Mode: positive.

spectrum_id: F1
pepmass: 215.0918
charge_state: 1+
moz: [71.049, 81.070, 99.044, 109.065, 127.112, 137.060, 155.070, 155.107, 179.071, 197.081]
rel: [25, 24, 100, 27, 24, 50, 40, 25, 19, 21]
ann: ["C4H7O+", "C6H9+", "C5H7O2+", "C7H9O+", "C8H15O+", "C8H9O2+", "C8H11O3+", null, "C10H11O3+", "C10H13O4+"]
-> C10H15O5+; most likely C10H14O5 as [M+H]+. No structure assigned. Estimated probability 0.80. tR 58 s.

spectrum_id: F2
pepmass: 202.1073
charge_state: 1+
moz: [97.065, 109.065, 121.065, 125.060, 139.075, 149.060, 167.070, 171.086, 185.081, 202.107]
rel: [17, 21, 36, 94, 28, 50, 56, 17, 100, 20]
ann: ["C6H9O+", "C7H9O+", "C8H9O+", "C7H9O2+", "C8H11O2+", "C9H9O2+", "C9H11O3+", null, "C9H13O4+", "C9H16NO4+ (precursor)"]
-> The ion is C9H16NO4+. Estimated probability 1.00. tR 62 s.

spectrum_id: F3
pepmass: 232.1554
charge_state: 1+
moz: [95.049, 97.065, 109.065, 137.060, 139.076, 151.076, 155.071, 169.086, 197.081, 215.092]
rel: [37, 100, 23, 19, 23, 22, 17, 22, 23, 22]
ann: ["C6H7O+", "C6H9O+", "C7H9O+", "C8H9O2+", "C8H11O2+", "C9H11O2+", "C8H11O3+", "C9H13O3+", null, null]
-> C11H22NO4+; most likely C11H18O4 as [M+NH4]+. No structure assigned. Estimated probability 0.94. tR 67 s.

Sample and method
Organism: Homo sapiens
Acquired on: Q Exactive
This injection: material: feces; time: day 2; extract: ethanol-water (9:1); method: C18 reverse phase, positive ESI, Q Exactive
